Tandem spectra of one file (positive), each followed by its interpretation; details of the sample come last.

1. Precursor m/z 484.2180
99.0442[27] [C5H7O2+] 109.0649[25] [C7H9O+] 121.1014[25] [C9H13+] 325.1433[26] [C20H21O4+] 339.1591[28] [C21H23O4+] 357.1703[34] [C21H25O5+] 367.1553[24] [C22H23O5+] 371.1479[24] 385.1638[56] [C22H25O6+ loss of CH9NO4] 389.1591[29] [C21H25O7+ loss of C2H9NO3]
403.1756[66] [C22H27O7+ loss of CH7NO3] 413.1512[30] 413.2057[26] [C20H31NO8+•] 421.1905[33] 431.1633[75] 431.2126[35] 449.1809[100] [C23H29O9+ loss of H2O + NH3] 467.1966[28]
ID: Ion formula C23H34NO10+; adduct and structure open. It comes off at 351 s.

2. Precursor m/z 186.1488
79.0544[5] [C6H7+] 81.0700[6] [C6H9+] 91.0542[29] [C7H7+ loss of C3H13NO2] 93.0699[26] [C7H9+ loss of C3H11NO2] 95.0492[4] 95.0855[84] [C7H11+ loss of C3H9NO2] 100.0757[5] 109.1012[88] [C8H13+ loss of C2H7NO2] 111.0805[3] 112.0756[3]
112.1121[7] [C7H14N+ loss of C3H6O2] 119.0855[57] [C9H11+ loss of CH9NO2] 124.1121[3] [C8H14N+ loss of C2H6O2] 134.0964[17] 136.1121[10] [C9H14N+ loss of CH6O2] 137.0961[99] [C9H13O+ loss of CH7NO] 154.1226[36] [C9H16NO+ loss of CH4O] 186.1488[100] [precursor]
ID: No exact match. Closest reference: gabapentin, NCC1(CC(=O)O)CCCCC1 ([M+H]+ 172.1332), shifted by +14.0157 (+CH2). So [M+H]+ of C10H19NO2. Treat the relationship as a lead only. It comes off at 352 s.

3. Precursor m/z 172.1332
81.0700[5] [C6H9+ loss of C3H9NO2] 83.0856[5] [C6H11+ loss of C3H7NO2] 85.0648[2] 88.0393[3] 91.0542[3] 93.0699[3] 95.0855[7] [C7H11+ loss of C2H7NO2] 109.1012[100] [C8H13+ loss of CH5NO2] 111.0804[4] [C7H11O+ loss of C2H7NO] 119.0855[9] [C9H11+ loss of 2 H2O + NH3]
137.0960[7] [C9H13O+ loss of H2O + NH3] 155.1066[18] [C9H15O2+ loss of NH3] 172.1332[3] [precursor]
ID: C9H18NO2+; most likely C9H14O2 as [M+NH4]+. No structure assigned. It comes off at 352 s.

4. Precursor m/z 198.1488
79.0545[18] [C6H7+] 81.0701[21] [C6H9+] 93.0700[33] [C7H9+] 95.0856[15] [C7H11+] 97.0649[22] [C6H9O+] 100.0758[11] [C5H10NO+ loss of C6H10O] 107.0856[35] [C8H11+ loss of C3H9NO2] 109.1013[10] [C8H13+ loss of C3H7NO2] 121.1012[12] [C9H13+ loss of C2H7NO2] 135.1169[100] [C10H15+ loss of CH5NO2]
145.1013[12] [C11H13+ loss of 2 H2O + NH3] 152.1435[72] [C10H18N+ loss of CH2O2] 153.1275[32] [C10H17O+ loss of CH3NO] 163.1119[14] [C11H15O+ loss of H2O + NH3] 170.1540[13] [C10H20NO+ loss of CO] 180.1383[23] [C11H18NO+ loss of H2O] 181.1224[11] [C11H17O2+ loss of NH3] 198.1489[89] [precursor]
ID: Ion formula C11H20NO2+; adduct and structure open. It comes off at 353 s.

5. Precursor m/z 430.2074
161.0961[26] [C11H13O+] 285.1484[27] [C18H21O3+] 289.1436[25] [C17H21O4+] 303.1592[29] [C18H23O4+] 313.1435[27] [C19H21O4+] 317.1385[29] [C18H21O5+] 331.1541[56] [C19H23O5+ loss of CH9NO4] 335.1491[43] [C18H23O6+ loss of C2H9NO3] 349.1278[28] [C18H21O7+ loss of C2H11NO2] 349.1646[74] [C19H25O6+ loss of CH7NO3]
353.1590[27] [C18H25O7+ loss of C2H7NO2] 359.1489[44] [C20H23O6+ loss of H9NO3] 367.1757[51] [C19H27O7+ loss of CH5NO2] 377.1596[95] [C20H25O7+ loss of 2 H2O + NH3] 377.1982[28] 395.1312[30] 395.1703[100] [C20H27O8+ loss of H2O + NH3] 413.1880[26]
ID: C20H32NO9+; most likely C20H28O9 as [M+NH4]+. No structure assigned. It comes off at 355 s.

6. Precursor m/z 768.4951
81.0701[7] [C6H9+] 87.0442[17] [C4H7O2+] 89.0598[100] [C4H9O2+] 99.0805[14] [C6H11O+] 113.0962[4] [C7H13O+] 131.0703[4] [C6H11O3+] 133.0860[71] [C6H13O3+] 143.1068[7] [C8H15O2+] 151.0965[2] 175.0968[2]
177.1122[14] [C8H17O4+] 187.1330[3] 231.1593[3] 239.1489[2]
ID: C34H74NO17+; most likely C34H70O17 as [M+NH4]+. No structure assigned. Likely class: Organooxygen compounds. It comes off at 356 s.
Candidates for C34H70O17 [M+NH4]+, with the chance of each: 0.07 CCC(CO)(COCCOCCOCCOCCOCCOCCOCCO)COCCOCCOCCOCCOCCOCCOCCO (in silico); 0.04 CCC(COCCOCCOCCOCCO)(COCCOCCOCCOCCOCCO)COCCOCCOCCOCCOCCO (in silico); 0.89 not listed

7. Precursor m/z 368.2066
77.0236[12] [C2H5O3+] 131.0704[100] [C6H11O3+] 241.1590[16] [C17H21O+] 259.1334[32] [C16H19O3+] 269.1539[17] [C18H21O2+ loss of CH9NO4] 271.1699[22] [C18H23O2+ loss of CH7NO4] 277.1436[14] [C16H21O4+ loss of C3H9NO2] 287.1284[28] [C17H19O4+ loss of C2H11NO2] 287.1646[31] [C18H23O3+ loss of CH7NO3] 297.1494[12] [C19H21O3+ loss of H9NO3]
305.1390[43] [C17H21O5+ loss of C2H9NO] 305.1748[14] [C18H25O4+ loss of CH5NO2] 315.1230[17] 315.1597[41] [C19H23O4+ loss of 2 H2O + NH3] 333.1337[46] 333.1705[60] [C19H25O5+ loss of H2O + NH3] 351.1443[64] 351.1818[32]
ID: C19H30NO6+; most likely C19H26O6 as [M+NH4]+. No structure assigned. It comes off at 358 s.

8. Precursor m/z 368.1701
77.0236[12] [C2H5O3+] 131.0704[100] [C6H11O3+] 241.1227[3] 243.1383[2] 259.1331[4] 269.1535[3] 287.1279[5] [C17H19O4+ loss of CH7NO3] 287.1641[6] 297.1484[2] 305.1384[8] [C17H21O5+ loss of CH5NO2]
305.1747[3] 315.1224[4] 315.1591[7] 333.1328[10] [C18H21O6+ loss of H2O + NH3] 333.1699[10] 351.1437[13] [C18H23O7+ loss of NH3] 351.1811[7] 368.1711[3] [precursor]
ID: Ion formula C18H26NO7+; adduct and structure open. It comes off at 360 s.

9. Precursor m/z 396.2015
255.1384[17] [C17H19O2+] 269.1537[24] [C18H21O2+] 287.1279[14] [C17H19O4+] 287.1643[17] [C18H23O3+] 297.1490[30] [C19H21O3+ loss of CH9NO4] 301.1438[17] [C18H21O4+ loss of C2H9NO3] 315.1226[19] [C18H19O5+ loss of C2H11NO2] 315.1593[62] [C19H23O4+ loss of CH7NO3] 319.1544[15] [C18H23O5+ loss of C2H7NO2] 325.1436[19] [C20H21O4+ loss of H9NO3]
333.1328[23] [C18H21O6+ loss of C2H9NO] 333.1700[38] [C19H25O5+ loss of CH5NO2] 343.1541[59] [C20H23O5+ loss of 2 H2O + NH3] 361.1270[35] 361.1652[100] [C20H25O6+ loss of H2O + NH3] 379.1373[29] 379.1758[70] [C20H27O7+ loss of NH3] 396.2047[20] [precursor]
ID: C20H30NO7+; most likely C20H26O7 as [M+NH4]+. No structure assigned. It comes off at 363 s.

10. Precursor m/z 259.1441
111.0443[3] 122.0602[5] [C7H8NO+] 124.0758[9] [C7H10NO+] 136.0762[3] 138.0912[6] [C8H12NO+] 145.1010[3] [C11H13+] 157.1010[3] [C12H13+] 186.1277[9] [C13H16N+ loss of C2H3NO2] 199.0986[6] 206.1255[3]
213.1283[3] 214.1228[75] [C14H16NO+ loss of CH3NO] 224.1365[4] 227.0936[3] 242.1179[34] [C15H16NO2+ loss of NH3] 243.1130[14] [C14H15N2O2+ loss of CH4] 244.1208[61] [C14H16N2O2+•] 259.1447[100] [precursor]
ID: C15H19N2O2+; most likely C15H18N2O2 as [M+H]+. No structure assigned. It comes off at 364 s.

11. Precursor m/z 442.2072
87.0442[100] [C4H7O2+] 89.0598[21] [C4H9O2+] 131.0704[44] [C6H11O3+] 219.1228[24] [C10H19O5+] 301.1437[16] [C18H21O4+] 307.1753[23] [C14H27O7+] 315.1592[18] [C19H23O4+] 343.1537[26] [C20H23O5+ loss of CH9NO4] 343.1910[18] 347.1491[15] [C19H23O6+ loss of C2H9NO3]
361.1647[42] [C20H25O6+ loss of CH7NO3] 365.1593[15] [C19H25O7+ loss of C2H7NO2] 371.1483[19] [C21H23O6+ loss of H9NO3] 379.1758[23] [C20H27O7+ loss of CH5NO2] 389.1590[41] [C21H25O7+ loss of 2 H2O + NH3] 389.1981[23] 407.1703[59] [C21H27O8+ loss of H2O + NH3] 425.1844[25]
ID: Ion formula C21H32NO9+; adduct and structure open. It comes off at 364 s.

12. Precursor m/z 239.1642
79.0544[15] [C6H7+] 95.0856[29] [C7H11+] 97.0649[34] [C6H9O+] 109.1012[17] [C8H13+] 113.0597[23] [C6H9O2+] 119.0855[24] [C9H11+] 123.0805[14] [C8H11O+] 125.0598[15] [C7H9O2+] 127.1117[13] [C8H15O+] 133.1012[15] [C10H13+]
137.0961[27] [C9H13O+] 155.1067[24] [C9H15O2+ loss of C5H8O] 161.1326[13] 175.1482[17] 177.1275[16] [C12H17O+ loss of C2H6O2] 193.1587[100] [C13H21O+ loss of CH2O2] 221.1537[78] [C14H21O2+ loss of H2O] 239.1640[46] [precursor]
ID: Level 3: related to the [M+H-H2O]+ ion of 5-(6-Methyl-6-hydroxyheptyl)furan-2(5H)-one, CC(C)(O)CCCCCC1C=CC(=O)O1, with +C2H4O (+44.0262 Da). That gives C14H23O3+. Treat the relationship as a lead only. It comes off at 365 s.

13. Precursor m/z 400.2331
165.0911[26] [C10H13O2+] 205.1224[27] [C13H17O2+] 273.1488[28] [C17H21O3+] 275.1642[27] [C17H23O3+] 283.1695[36] [C19H23O2+] 293.1768[28] 301.1436[42] [C18H21O4+ loss of C2H13NO3] 301.1802[55] [C19H25O3+ loss of CH9NO4] 311.1637[27] [C20H23O3+ loss of H11NO4] 319.1541[60] [C18H23O5+ loss of C2H11NO2]
319.1910[100] [C19H27O4+ loss of CH7NO3] 329.1752[55] [C20H25O4+ loss of H9NO3] 337.1648[46] [C18H25O6+ loss of C2H9NO] 347.1486[62] 347.1860[89] [C20H27O5+ loss of 2 H2O + NH3] 365.1586[88] 365.1971[91] [C20H29O6+ loss of H2O + NH3] 383.1699[41]
ID: C20H34NO7+; most likely C20H30O7 as [M+NH4]+. No structure assigned. It comes off at 365 s.

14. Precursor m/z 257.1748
79.0544[22] [C6H7+] 95.0856[17] [C7H11+] 97.0648[22] [C6H9O+] 99.0805[14] [C6H11O+] 109.1012[10] [C8H13+] 113.0597[16] [C6H9O2+] 119.0855[14] [C9H11+] 123.0804[9] [C8H11O+] 125.0597[10] [C7H9O2+] 127.1118[10] [C8H15O+]
133.1012[7] [C10H13+] 137.0961[13] [C9H13O+] 155.1067[17] [C9H15O2+] 161.1326[8] [C12H17+ loss of C2H8O4] 175.1482[21] [C13H19+ loss of CH6O4] 193.1587[100] [C13H21O+ loss of CH2O2 + H2O] 221.1537[68] [C14H21O2+ loss of 2 H2O] 239.1642[25] [C14H23O3+ loss of H2O]
ID: Ion formula C14H25O4+; adduct and structure open. It comes off at 366 s.

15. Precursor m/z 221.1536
79.0544[11] [C6H7+] 105.0699[18] [C8H9+] 119.0856[24] [C9H11+] 123.0804[13] [C8H11O+ loss of C6H10O] 133.1012[23] [C10H13+ loss of C4H8O2] 137.0961[13] [C9H13O+ loss of C5H8O] 147.1168[15] [C11H15+ loss of C3H6O2] 161.0963[21] [C11H13O+ loss of C3H8O] 161.1327[18] [C12H17+ loss of C2H4O2] 175.0755[11]
175.1119[24] [C12H15O+ loss of C2H6O] 175.1480[16] [C13H19+ loss of CH2O2] 193.1223[13] [C12H17O2+ loss of C2H4] 193.1587[100] [C13H21O+ loss of CO] 203.0702[11] 203.1062[16] 203.1431[12] [C14H19O+ loss of H2O] 221.1529[50] [precursor]
ID: Ion formula C14H21O2+; adduct and structure open. Possibly formed in the source. It comes off at 367 s.

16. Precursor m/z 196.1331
105.0699[3] 107.0855[2] 122.0965[2] 133.0648[2] 150.0914[11] [C9H12NO+ loss of C2H6O] 150.1276[3] 178.1227[100] [C11H16NO+ loss of H2O] 196.1332[86] [precursor]
ID: Ion formula C11H18NO2+; adduct and structure open. It comes off at 367 s.

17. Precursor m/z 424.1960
255.1385[18] [C17H19O2+] 269.1537[16] [C18H21O2+] 283.1333[18] [C18H19O3+] 297.1488[28] [C19H21O3+] 301.1439[19] [C18H21O4+] 315.1592[32] [C19H23O4+] 325.1435[31] [C20H21O4+ loss of CH9NO4] 325.1802[24] 329.1386[18] [C19H21O5+ loss of C2H9NO3] 343.1540[61] [C20H23O5+ loss of CH7NO3]
343.1912[29] 353.1755[19] 361.1650[58] [C20H25O6+ loss of CH5NO2] 371.1483[56] [C21H23O6+ loss of 2 H2O + NH3] 371.1872[37] 389.1593[100] [C21H25O7+ loss of H2O + NH3] 389.1984[43] 407.1685[81]
ID: C21H30NO8+; most likely C21H26O8 as [M+NH4]+. No structure assigned. It comes off at 368 s.

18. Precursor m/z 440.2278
99.0441[32] [C5H7O2+] 109.0648[32] [C7H9O+] 313.1432[33] [C19H21O4+] 327.1592[30] [C20H23O4+] 331.1539[33] [C19H23O5+] 341.1380[35] [C20H21O5+ loss of C2H13NO3] 341.1752[67] [C21H25O4+ loss of CH9NO4] 359.1483[70] [C20H23O6+ loss of C2H11NO2] 359.1864[74] [C21H27O5+ loss of CH7NO3] 369.1701[38] [C22H25O5+ loss of H9NO3]
377.1592[66] [C20H25O7+ loss of C2H9NO] 377.1976[32] 387.1422[50] 387.1805[92] [C22H27O6+ loss of 2 H2O + NH3] 405.1532[99] 405.1919[100] [C22H29O7+ loss of H2O + NH3] 423.1562[70] 423.2055[43]
ID: C22H34NO8+; most likely C22H30O8 as [M+NH4]+. No structure assigned. It comes off at 368 s.

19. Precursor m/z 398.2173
243.1382[22] 271.1331[25] [C17H19O3+] 285.1487[19] [C18H21O3+] 289.1438[28] [C17H21O4+] 299.1280[23] [C18H19O4+ loss of C2H13NO3] 299.1642[42] [C19H23O3+ loss of CH9NO4] 303.1592[22] [C18H23O4+ loss of C2H9NO3] 317.1382[50] [C18H21O5+ loss of C2H11NO2] 317.1751[49] [C19H25O4+ loss of CH7NO3] 319.1542[21] [C18H23O5+ loss of C2H9NO2]
327.1595[35] [C20H23O4+ loss of H9NO3] 335.1489[49] [C18H23O6+ loss of C2H9NO] 345.1327[42] 345.1702[71] [C20H25O5+ loss of 2 H2O + NH3] 363.1431[90] 363.1809[100] [C20H27O6+ loss of H2O + NH3] 381.1541[59] 381.1927[28]
ID: C20H32NO7+; most likely C20H28O7 as [M+NH4]+. No structure assigned. It comes off at 370 s.

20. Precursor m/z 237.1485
93.0700[4] [C7H9+] 99.0441[4] [C5H7O2+] 107.0856[4] [C8H11+] 109.0648[4] [C7H9O+] 119.0856[4] [C9H11+] 121.0648[6] [C8H9O+] 131.0856[5] [C10H11+] 133.1012[4] [C10H13+] 135.0805[6] [C9H11O+] 137.0598[5] [C8H9O2+]
139.0754[4] [C8H11O2+ loss of C6H10O] 159.1169[29] [C12H15+ loss of C2H6O3] 163.0754[9] [C10H11O2+ loss of C4H10O] 173.1328[4] [C13H17+ loss of CH2O2 + H2O] 177.1274[9] [C12H17O+ loss of C2H4O2] 181.0860[15] [C10H13O3+ loss of C4H8] 219.1379[11] [C14H19O2+ loss of H2O] 237.1486[100] [precursor]
ID: C14H21O3+; most likely C14H20O3 as [M+H]+. No structure assigned. It comes off at 370 s.

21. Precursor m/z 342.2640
81.0701[11] [C6H9+] 84.0809[6] [C5H10N+] 95.0855[3] [C7H11+] 123.1168[24] [C9H15+] 140.1434[15] [C9H18N+] 203.1279[2] [C10H19O4+] 233.1536[2] 243.1383[4] 261.1489[7] 271.1335[2]
279.1237[3] 279.1597[5] 289.1440[7] 307.1181[3] 307.1547[12] 325.1284[3] 325.1654[9] 342.2646[100] [precursor]
ID: Ion formula C19H36NO4+; adduct and structure open. It comes off at 371 s.

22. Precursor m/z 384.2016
243.1380[27] [C16H19O2+] 257.1538[27] [C17H21O2+] 261.1488[18] [C16H21O3+] 275.1642[19] [C17H23O3+] 285.1487[43] [C18H21O3+ loss of CH9NO4] 289.1435[20] [C17H21O4+ loss of C2H9NO3] 303.1231[21] [C17H19O5+ loss of C2H11NO2] 303.1593[83] [C18H23O4+ loss of CH7NO3] 307.1542[22] [C17H23O5+ loss of C2H7NO2] 313.1436[24] [C19H21O4+ loss of H9NO3]
321.1334[25] [C17H21O6+ loss of C2H9NO] 321.1698[70] [C18H25O5+ loss of CH5NO2] 331.1541[77] [C19H23O5+ loss of 2 H2O + NH3] 331.1904[18] 349.1274[42] 349.1647[100] [C19H25O6+ loss of H2O + NH3] 367.1375[35] 367.1757[59] [C19H27O7+ loss of NH3]
ID: C19H30NO7+; most likely C19H26O7 as [M+NH4]+. No structure assigned. It comes off at 371 s.

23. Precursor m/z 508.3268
81.0701[2] [C6H9+] 93.0699[5] [C7H9+] 95.0492[3] [C6H7O+] 95.0856[2] [C7H11+] 107.0856[3] [C8H11+] 109.0648[3] [C7H9O+] 110.0965[52] [C7H12N+] 135.0803[2] [C9H11O+] 416.3149[4] [C26H42NO3+ loss of C2H4O4] 427.1681[2]
434.3276[9] [C26H44NO4+ loss of C2H2O3] 455.2163[3] 472.3065[13] [C28H42NO5+ loss of 2 H2O] 473.1690[3] 473.2226[2] 490.3167[51] [C28H44NO6+ loss of H2O] 491.1830[2] 508.3272[100] [precursor]
ID: Ion formula C28H46NO7+; adduct and structure open. It comes off at 372 s.

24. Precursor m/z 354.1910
171.1167[13] [C13H15+] 213.1275[12] [C15H17O+] 227.1430[14] [C16H19O+] 231.1381[22] [C15H19O2+] 245.1537[24] [C16H21O2+] 255.1381[19] [C17H19O2+ loss of CH9NO4] 259.1331[17] [C16H19O3+ loss of C2H9NO3] 273.1487[49] [C17H21O3+ loss of CH7NO3] 291.1233[18] [C16H19O5+ loss of C2H9NO] 291.1591[46] [C17H23O4+ loss of CH5NO2]
301.1437[47] [C18H21O4+ loss of 2 H2O + NH3] 301.1796[15] 319.1176[20] 319.1541[100] [C18H23O5+ loss of H2O + NH3] 319.1906[17] 337.1279[25] 337.1648[94] [C18H25O6+ loss of NH3] 354.1923[21] [precursor]
ID: C18H28NO6+; most likely C18H24O6 as [M+NH4]+. No structure assigned. It comes off at 372 s.

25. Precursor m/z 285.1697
81.0700[21] [C6H9+] 93.0700[13] [C7H9+] 95.0856[22] [C7H11+] 107.0855[12] [C8H11+] 123.0804[22] [C8H11O+] 137.1325[100] [C10H17+] 139.0754[23] [C8H11O2+] 147.0805[16] [C10H11O+] 163.1118[18] [C11H15O+] 165.0911[79] [C10H13O2+]
193.0860[45] 195.1380[19] [C12H19O2+ loss of C3H6O3] 203.1432[29] [C14H19O+ loss of CH6O4] 211.0965[91] [C11H15O4+ loss of C4H10O] 221.1536[20] [C14H21O2+ loss of CH2O2 + H2O] 227.1278[45] [C12H19O4+ loss of C3H6O] 249.1486[24] [C15H21O3+ loss of 2 H2O] 267.1592[27] [C15H23O4+ loss of H2O]
ID: C15H25O5+; most likely C15H24O5 as [M+H]+. No structure assigned. It comes off at 373 s.

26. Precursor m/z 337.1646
133.1012[37] [C10H13+] 137.0599[38] [C8H9O2+] 145.1012[41] [C11H13+] 157.1014[37] [C12H13+] 159.1169[37] [C12H15+] 171.1169[40] [C13H15+] 175.1119[38] [C12H15O+] 227.1433[36] [C16H19O+] 231.1379[41] [C15H19O2+] 245.1539[41] [C16H21O2+ loss of C2H4O4]
255.1382[40] [C17H19O2+ loss of CH6O4] 259.1334[40] [C16H19O3+ loss of C2H6O3] 273.1490[81] [C17H21O3+ loss of CH2O2 + H2O] 291.1596[46] [C17H23O4+ loss of CH2O2] 301.1440[67] [C18H21O4+ loss of 2 H2O] 301.1801[37] 319.1547[97] [C18H23O5+ loss of H2O] 337.1653[100] [precursor]
ID: Ion formula C18H25O6+; adduct and structure open. It comes off at 374 s.

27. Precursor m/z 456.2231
109.0649[30] [C7H9O+] 297.1490[32] [C19H21O3+] 315.1592[32] [C19H23O4+] 329.1382[30] [C19H21O5+] 329.1751[32] [C20H25O4+] 339.1597[30] [C21H23O4+] 343.1540[30] [C20H23O5+] 357.1697[63] [C21H25O5+ loss of CH9NO4] 361.1647[32] [C20H25O6+ loss of C2H9NO3] 375.1425[33]
375.1805[75] [C21H27O6+ loss of CH7NO3] 385.1643[51] [C22H25O6+ loss of H9NO3] 393.1468[34] 393.1991[32] 403.1752[100] [C22H27O7+ loss of 2 H2O + NH3] 421.1439[44] 421.1916[94] 439.2062[34]
ID: Ion formula C22H34NO9+; adduct and structure open. It comes off at 375 s.

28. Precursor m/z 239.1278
85.0285[89] [C4H5O2+] 95.0856[51] [C7H11+] 97.0648[40] [C6H9O+] 107.0856[55] [C8H11+] 121.0648[28] [C8H9O+] 125.0962[100] [C8H13O+] 137.0962[88] [C9H13O+] 139.0754[37] [C8H11O2+] 153.0911[26] [C9H13O2+ loss of C4H6O2] 155.1068[21] [C9H15O2+ loss of C4H4O2]
161.0962[44] [C11H13O+ loss of C2H6O3] 163.0755[38] [C10H11O2+ loss of C3H8O2] 179.1067[68] [C11H15O2+ loss of C2H4O2] 193.1224[25] [C12H17O2+ loss of CH2O2] 197.1172[27] [C11H17O3+ loss of C2H2O] 203.1067[33] [C13H15O2+ loss of 2 H2O] 221.1173[79] [C13H17O3+ loss of H2O] 239.1275[59] [precursor]
ID: C13H19O4+; most likely C13H18O4 as [M+H]+. No structure assigned. It comes off at 376 s.

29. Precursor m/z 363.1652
81.0701[9] [C6H9+] 87.0442[100] [C4H7O2+] 105.0547[18] [C4H9O3+] 107.0857[6] [C8H11+] 155.0704[43] [C8H11O3+] 156.1022[16] 157.1012[6] [C12H13+] 171.1171[6] [C13H15+] 173.0814[23] [C8H13O4+] 191.0914[15] [C8H15O5+]
233.1328[10] 257.1530[5] 271.1697[6] 281.1541[6] 299.1647[10] 317.1758[8] 327.1601[10] 345.1738[16]
ID: C16H27O9+; most likely C16H26O9 as [M+H]+. No structure assigned. Likely class: Carboxylic acids and derivatives. It comes off at 377 s.
Candidates for C16H26O9 [M+H]+, with the chance of each: 0.50 CC(O)CC(=O)OC(C)CC(=O)OC(C)CC(=O)OC(C)CC(=O)O; 0.50 not listed

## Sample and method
Source given for the study: environmental samples
Acquired on: Q Exactive
Study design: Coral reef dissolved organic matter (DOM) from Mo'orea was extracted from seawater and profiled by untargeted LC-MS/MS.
Setting: coral reef, Mo'orea
Material: seawater DOM (PPL extract)
Method: Q Exactive LC-MS/MS, PPL extract
Study: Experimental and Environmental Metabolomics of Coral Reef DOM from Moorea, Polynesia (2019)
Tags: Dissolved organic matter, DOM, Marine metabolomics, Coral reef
